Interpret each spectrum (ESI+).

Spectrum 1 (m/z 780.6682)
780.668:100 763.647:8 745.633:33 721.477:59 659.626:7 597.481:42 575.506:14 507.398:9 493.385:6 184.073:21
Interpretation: Unknown. RT 8.7 min.

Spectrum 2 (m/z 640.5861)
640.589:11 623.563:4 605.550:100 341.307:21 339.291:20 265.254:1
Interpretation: Main product ions: 605.550 C39H73O4+, 341.307 C21H41O3+, 339.291 C21H39O3+. DG 18:0_18:1, C39H74O5, [M+NH4]+; diacylglycerol by its class-specific fragments. Double-bond positions are not determined. RT 8.6 min.

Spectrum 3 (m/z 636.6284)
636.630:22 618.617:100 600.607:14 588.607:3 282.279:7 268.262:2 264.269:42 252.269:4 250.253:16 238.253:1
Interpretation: Main product ions: 618.617 C41H80NO2+, 264.269 C18H34N+. ceramide; Cer 41:1;O2; C41H81NO3; [M+H]+. Only the total of carbons and double bonds is known. RT 8.8 min.

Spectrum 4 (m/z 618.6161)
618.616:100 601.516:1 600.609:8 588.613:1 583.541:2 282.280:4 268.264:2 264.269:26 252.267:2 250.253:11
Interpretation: Peaks explained: 600.609 C41H78NO+, 282.280 C18H36NO+, 268.264 C17H34NO+, 264.269 C18H34N+, 252.267 C17H34N+, 250.253 C17H32N+. The ion is C41H80NO2+. Likely class: Sphingolipids. Estimated probability 1.00. RT 8.8 min.

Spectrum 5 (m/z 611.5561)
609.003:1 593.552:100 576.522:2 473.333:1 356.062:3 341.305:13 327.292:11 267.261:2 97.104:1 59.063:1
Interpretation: Assigned ions: 593.552 C38H73O4+, 341.305 C21H41O3+, 327.292 C20H39O3+. Tentative composition C38H75O5+. RT 8.7 min.

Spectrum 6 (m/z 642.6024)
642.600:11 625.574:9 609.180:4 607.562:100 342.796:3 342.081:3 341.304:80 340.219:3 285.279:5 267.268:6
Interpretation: Fragments: 625.574 C39H77O5+, 341.304 C21H41O3+, 285.279 C18H37O2+, 267.268 C18H35O+. [M+NH4]+ of DG 18:0_18:0, C39H76O5 (rule-based lipid annotation). RT 8.9 min.

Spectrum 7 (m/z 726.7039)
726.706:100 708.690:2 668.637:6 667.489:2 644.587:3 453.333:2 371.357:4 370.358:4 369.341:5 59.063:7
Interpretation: Not annotated. RT 8.8 min.

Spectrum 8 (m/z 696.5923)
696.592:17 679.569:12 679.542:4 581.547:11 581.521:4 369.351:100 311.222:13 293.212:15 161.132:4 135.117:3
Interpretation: Main product ions: 369.351 C27H45+, 311.222 C18H31O4+, 293.212 C18H29O3+. C45H78NO4+; most likely C45H74O4 as [M+NH4]+. No structure assigned. Likely class: Steroids and steroid derivatives. Estimated probability 0.97. RT 8.9 min.

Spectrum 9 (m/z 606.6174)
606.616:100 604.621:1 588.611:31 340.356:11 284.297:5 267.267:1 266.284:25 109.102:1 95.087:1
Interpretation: Assigned ions: 588.611 C40H78NO+, 266.284 C18H36N+. The ion is C40H80NO2+. Likely class: Sphingolipids. Estimated probability 1.00. RT 8.7 min.

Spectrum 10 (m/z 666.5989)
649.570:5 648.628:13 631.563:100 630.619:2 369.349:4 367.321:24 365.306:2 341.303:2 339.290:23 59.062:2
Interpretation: C41H80NO5+; most likely C41H76O5 as [M+NH4]+. No structure assigned. Likely class: Glycerolipids. Estimated probability 0.99. RT 8.6 min.

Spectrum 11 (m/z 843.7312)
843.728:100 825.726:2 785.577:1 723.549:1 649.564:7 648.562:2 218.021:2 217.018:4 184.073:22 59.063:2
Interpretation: Assigned ions: 825.726 C49H98N2O5P+, 649.564 C36H78N2O5P+, 184.073 C5H15NO4P+. sphingomyelin; SM 44:1;O2; C49H99N2O6P; [M+H]+. Sum composition; the individual chains are not resolved. RT 8.8 min.

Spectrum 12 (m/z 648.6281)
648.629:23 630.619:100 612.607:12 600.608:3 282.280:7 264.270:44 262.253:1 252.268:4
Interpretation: Assigned ions: 630.619 C42H80NO2+, 612.607 C42H78NO+, 282.280 C18H36NO+, 264.270 C18H34N+, 252.268 C17H34N+. Level 3: Cer 18:1;O2/24:1 | C42H81NO3 | [M+H]+. RT 8.6 min.

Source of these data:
Species: Homo sapiens
Material: fasted plasma
Method: positive mode QTOF
Clinical group: healthy control
Data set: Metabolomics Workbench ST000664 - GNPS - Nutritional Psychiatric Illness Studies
